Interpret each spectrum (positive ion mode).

MsmsSpectrum(spectrum_id=1, precursor_charge="1+", pepmass=382.2440, mz=[81.0699,83.0857,99.0804,103.0390,113.0960,123.1170,155.1431,173.1538,185.1537,203.1645,215.1647,340.3939,341.3600], intensity=[78,118,98,297,41,179,638,93,1000,127,69,51,69], ann=["C6H9+","C6H11+","C6H11O+","C4H7O3+","C7H13O+","C9H15+","C10H19O+","C10H21O2+","C11H21O2+","C11H23O3+","C12H23O3+","",""])
Assignment: Ion C17H36NO8+, likely [M+NH4]+ of C17H32O8; structure open. Eluted at 11.5 min.

MsmsSpectrum(spectrum_id=2, precursor_charge="1+", pepmass=663.4539, mz=[327.0772,383.1405,439.2033,495.2657,551.3285,607.3909,663.4482], intensity=[241,352,651,1000,602,360,92], ann=["","C22H24O4P+","C26H32O4P+","C30H40O4P+","C34H48O4P+","C38H56O4P+ loss of C4H8","precursor"])
Assignment: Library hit: Tris(2,4-di-tert-butylphenyl)phosphate; C42H63O4P; [M+H]+; CC(C)(C)c1ccc(OP(=O)(Oc2ccc(C(C)(C)C)cc2C(C)(C)C)Oc2ccc(C(C)(C)C)cc2C(C)(C)C)c(C(C)(C)C)c1. Eluted at 11.5 min.

MsmsSpectrum(spectrum_id=3, precursor_charge="1+", pepmass=604.3848, mz=[87.0441,121.0648,163.0754,177.1274,207.1016,219.1382,263.1642], intensity=[365,175,131,1000,581,82,662], ann=["C4H7O2+","C8H9O+","C10H11O2+","C12H17O+","C12H15O3+","C14H19O2+","C16H23O3+"])
Assignment: Ion formula C34H54NO8+; adduct and structure open. Eluted at 11.5 min.

MsmsSpectrum(spectrum_id=4, precursor_charge="1+", pepmass=386.2541, mz=[87.0442,89.0596,121.0648,133.0861,163.0755,177.1274,207.1016,263.1643,313.1647], intensity=[400,51,287,40,107,479,1000,214,212], ann=["C4H7O2+","C4H9O2+","C8H9O+","C6H13O3+","C10H11O2+","C12H17O+","C12H15O3+","","C16H25O6+ loss of C4H11N"])
Assignment: Ion formula C20H36NO6+; adduct and structure open. Class: Benzene and substituted derivatives. Eluted at 11.6 min.

MsmsSpectrum(spectrum_id=5, precursor_charge="1+", pepmass=902.8177, mz=[81.0702,83.0858,93.0699,95.0856,97.1012,107.0857,109.1012,111.1169,121.1013,135.1165,265.2526,601.5187,603.5349], intensity=[163,126,59,180,94,42,94,51,109,100,85,50,1000], ann=["C6H9+","C6H11+","C7H9+","C7H11+","C7H13+","C8H11+","C8H13+","C8H15+","C9H13+","C10H15+","C18H33O+","C39H69O4+","C39H71O4+"])
Assignment: Level 3: TG 54:3 | C57H104O6 | [M+NH4]+. Eluted at 11.6 min.

MsmsSpectrum(spectrum_id=6, precursor_charge="1+", pepmass=663.4537, mz=[327.0775,383.1409,439.2032,495.2661,551.3286,607.3906,663.4514], intensity=[193,410,584,1000,504,404,81], ann=["","C22H24O4P+","C26H32O4P+","C30H40O4P+","C34H48O4P+","C38H56O4P+ loss of C4H8","precursor"])
Assignment: Neutral formula C42H63O4P ([M+H]+); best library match Tris(2,4-di-tert-butylphenyl)phosphate, SMILES CC(C)(C)c1ccc(OP(=O)(Oc2ccc(C(C)(C)C)cc2C(C)(C)C)Oc2ccc(C(C)(C)C)cc2C(C)(C)C)c(C(C)(C)C)c1. Stereochemistry is not determined. Eluted at 11.6 min.

MsmsSpectrum(spectrum_id=7, precursor_charge="1+", pepmass=902.8162, mz=[81.0700,83.0856,95.0855,97.1011,107.0856,109.1010,111.1167,121.1012,135.1167,149.1328,265.2525,603.5341], intensity=[163,98,216,112,48,124,45,127,91,62,76,1000], ann=["C6H9+","C6H11+","C7H11+","C7H13+","C8H11+","C8H13+","C8H15+","C9H13+","C10H15+","C11H17+","C18H33O+","C39H71O4+"])
Assignment: Level 3: TG 54:3 | C57H104O6 | [M+NH4]+. Eluted at 11.7 min.

MsmsSpectrum(spectrum_id=8, precursor_charge="1+", pepmass=386.2539, mz=[87.0441,121.0647,133.0860,163.0750,177.1272,207.1015,263.1643,313.1644], intensity=[427,250,55,108,484,1000,189,181], ann=["C4H7O2+","C8H9O+","C6H13O3+","C10H11O2+","C12H17O+","C12H15O3+","","C16H25O6+ loss of C4H11N"])
Assignment: Ion formula C20H36NO6+; adduct and structure open. Class: Benzene and substituted derivatives. Eluted at 11.8 min.

MsmsSpectrum(spectrum_id=9, precursor_charge="1+", pepmass=902.8173, mz=[79.0544,81.0699,83.0856,93.0699,95.0857,97.1012,107.0857,109.1012,111.1165,121.1013,135.1168,149.1325,265.2552,339.2880,603.5342], intensity=[45,159,114,53,200,116,63,118,45,126,119,58,88,40,1000], ann=["C6H7+","C6H9+","C6H11+","C7H9+","C7H11+","C7H13+","C8H11+","C8H13+","C8H15+","C9H13+","C10H15+","C11H17+","","","C39H71O4+"])
Assignment: Level 3: TG 54:3 | C57H104O6 | [M+NH4]+. Sum composition; the individual chains are not resolved. Eluted at 11.8 min.

MsmsSpectrum(spectrum_id=10, precursor_charge="1+", pepmass=386.2538, mz=[87.0441,121.0647,133.0856,163.0753,177.1271,207.1014,263.1641,313.1642], intensity=[433,278,61,99,459,1000,216,156], ann=["C4H7O2+","C8H9O+","C6H13O3+","C10H11O2+","C12H17O+","C12H15O3+","","C16H25O6+ loss of C4H11N"])
Assignment: Ion formula C20H36NO6+; adduct and structure open. Eluted at 11.8 min.

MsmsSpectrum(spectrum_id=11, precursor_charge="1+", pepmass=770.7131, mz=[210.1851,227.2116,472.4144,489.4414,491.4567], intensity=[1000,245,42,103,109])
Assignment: No confident match or formula. Eluted at 11.9 min.

MsmsSpectrum(spectrum_id=12, precursor_charge="1+", pepmass=902.8165, mz=[79.0546,81.0700,83.0856,93.0700,95.0855,97.1013,107.0854,109.1013,111.1171,121.1010,135.1161,265.2528,603.5339], intensity=[44,136,141,41,220,113,43,124,46,115,112,94,1000], ann=["C6H7+","C6H9+","C6H11+","C7H9+","C7H11+","C7H13+","C8H11+","C8H13+","C8H15+","C9H13+","C10H15+","C18H33O+","C39H71O4+"])
Assignment: [M+NH4]+ of TG 54:3, C57H104O6 (rule-based lipid annotation). Only the total of carbons and double bonds is known. Eluted at 12.0 min.

MsmsSpectrum(spectrum_id=13, precursor_charge="1+", pepmass=902.8170, mz=[79.0544,81.0700,83.0856,93.0698,95.0854,97.1013,109.1012,111.1167,121.1011,135.1163,149.1323,265.2531,603.5341], intensity=[42,169,95,56,188,98,94,71,122,98,62,87,1000], ann=["C6H7+","C6H9+","C6H11+","C7H9+","C7H11+","C7H13+","C8H13+","C8H15+","C9H13+","C10H15+","C11H17+","C18H33O+","C39H71O4+"])
Assignment: [M+NH4]+ of TG 54:3, C57H104O6 (rule-based lipid annotation). Eluted at 12.1 min.

MsmsSpectrum(spectrum_id=14, precursor_charge="1+", pepmass=902.8160, mz=[81.0699,83.0857,95.0855,97.1010,107.0851,109.1012,111.1169,121.1010,135.1166,149.1328,265.2530,339.2905,603.5342], intensity=[186,107,188,124,52,86,40,152,97,64,93,58,1000], ann=["C6H9+","C6H11+","C7H11+","C7H13+","C8H11+","C8H13+","C8H15+","C9H13+","C10H15+","C11H17+","C18H33O+","","C39H71O4+"])
Assignment: [M+NH4]+ of TG 54:3, C57H104O6 (rule-based lipid annotation). Eluted at 12.2 min.

MsmsSpectrum(spectrum_id=15, precursor_charge="1+", pepmass=386.2538, mz=[87.0441,89.0597,121.0646,133.0856,163.0754,177.1273,207.1015,263.1648,313.1646], intensity=[482,42,322,54,94,502,1000,195,203], ann=["C4H7O2+","C4H9O2+","C8H9O+","C6H13O3+","C10H11O2+","C12H17O+","C12H15O3+","","C16H25O6+ loss of C4H11N"])
Assignment: Ion formula C20H36NO6+; adduct and structure open. Eluted at 12.2 min.

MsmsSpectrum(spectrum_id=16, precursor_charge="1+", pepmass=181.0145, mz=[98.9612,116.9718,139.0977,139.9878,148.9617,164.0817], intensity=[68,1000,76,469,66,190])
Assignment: No confident match or formula. Eluted at 12.2 min.

MsmsSpectrum(spectrum_id=17, precursor_charge="1+", pepmass=166.0975, mz=[124.0869,125.0709,125.0820,149.0714,166.0973], intensity=[1000,122,43,47,444], ann=["C6H10N3+ loss of C2H2O","C6H9N2O+ loss of C2H3N","","C8H9N2O+ loss of NH3","precursor"])
Assignment: Ion C8H12N3O+, likely [M+H]+ of C8H11N3O; structure open. Eluted at 12.3 min.
Possible structures for C8H11N3O [M+H]+ (probability): N-(2,5-dimethylpyrimidin-4-yl)acetamide, CC(=O)Nc1nc(C)ncc1C (in silico) 0.09; CC(=O)Nc1cnc(C)nc1C (in silico) 0.04; CC(=O)Nc1nc(C)cnc1C (in silico) 0.04; none of these 0.83

MsmsSpectrum(spectrum_id=18, precursor_charge="1+", pepmass=165.1135, mz=[83.0605,107.0603,122.0712,123.0915,124.0759,124.0869,147.0916,148.0868,165.1135], intensity=[564,44,77,54,28,151,45,427,1000], ann=["C4H7N2+ loss of C4H6N2","C6H7N2+ loss of C2H6N2","C6H8N3+ loss of C2H5N","C7H11N2+ loss of CH2N2","","C6H10N3+ loss of C2H3N","","C8H10N3+ loss of NH3","precursor"])
Assignment: Ion formula C8H13N4+; adduct and structure open. Eluted at 12.3 min.

MsmsSpectrum(spectrum_id=19, precursor_charge="1+", pepmass=165.1135, mz=[83.0605,107.0603,123.0916,124.0868,147.0916,148.0868,165.1136], intensity=[614,55,38,144,25,482,1000], ann=["C4H7N2+ loss of C4H6N2","C6H7N2+ loss of C2H6N2","C7H11N2+ loss of CH2N2","C6H10N3+ loss of C2H3N","","C8H10N3+ loss of NH3","precursor"])
Assignment: Ion formula C8H13N4+; adduct and structure open. Eluted at 12.4 min.

MsmsSpectrum(spectrum_id=20, precursor_charge="1+", pepmass=165.1135, mz=[83.0605,107.0604,123.0917,124.0869,148.0869,165.1137], intensity=[598,58,37,153,480,1000], ann=["C4H7N2+ loss of C4H6N2","C6H7N2+ loss of C2H6N2","C7H11N2+ loss of CH2N2","C6H10N3+ loss of C2H3N","C8H10N3+ loss of NH3","precursor"])
Assignment: Ion formula C8H13N4+; adduct and structure open. Eluted at 12.5 min.

MsmsSpectrum(spectrum_id=21, precursor_charge="1+", pepmass=165.1136, mz=[83.0605,107.0604,123.0917,124.0869,148.0868,165.1136], intensity=[575,62,36,141,494,1000], ann=["C4H7N2+ loss of C4H6N2","C6H7N2+ loss of C2H6N2","C7H11N2+ loss of CH2N2","C6H10N3+ loss of C2H3N","C8H10N3+ loss of NH3","precursor"])
Assignment: Ion formula C8H13N4+; adduct and structure open. Eluted at 12.6 min.

MsmsSpectrum(spectrum_id=22, precursor_charge="1+", pepmass=165.1137, mz=[83.0605,107.0605,123.0916,124.0869,148.0869,165.1137], intensity=[571,71,36,155,460,1000], ann=["C4H7N2+ loss of C4H6N2","C6H7N2+ loss of C2H6N2","C7H11N2+ loss of CH2N2","C6H10N3+ loss of C2H3N","C8H10N3+ loss of NH3","precursor"])
Assignment: Ion formula C8H13N4+; adduct and structure open. Eluted at 12.7 min.

MsmsSpectrum(spectrum_id=23, precursor_charge="1+", pepmass=165.1136, mz=[83.0605,107.0604,123.0916,124.0869,148.0868,165.1136], intensity=[530,83,36,147,471,1000], ann=["C4H7N2+ loss of C4H6N2","C6H7N2+ loss of C2H6N2","C7H11N2+ loss of CH2N2","C6H10N3+ loss of C2H3N","C8H10N3+ loss of NH3","precursor"])
Assignment: Ion formula C8H13N4+; adduct and structure open. Eluted at 12.8 min.

MsmsSpectrum(spectrum_id=24, precursor_charge="1+", pepmass=165.1136, mz=[83.0605,107.0604,123.0916,124.0869,148.0869,165.1137], intensity=[577,88,38,177,510,1000], ann=["C4H7N2+ loss of C4H6N2","C6H7N2+ loss of C2H6N2","C7H11N2+ loss of CH2N2","C6H10N3+ loss of C2H3N","C8H10N3+ loss of NH3","precursor"])
Assignment: Ion formula C8H13N4+; adduct and structure open. Eluted at 12.9 min.

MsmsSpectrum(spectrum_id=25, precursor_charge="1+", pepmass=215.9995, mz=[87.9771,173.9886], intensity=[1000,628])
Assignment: Unassigned. Eluted at 12.9 min.

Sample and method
MS platform: Q Exactive
Sample: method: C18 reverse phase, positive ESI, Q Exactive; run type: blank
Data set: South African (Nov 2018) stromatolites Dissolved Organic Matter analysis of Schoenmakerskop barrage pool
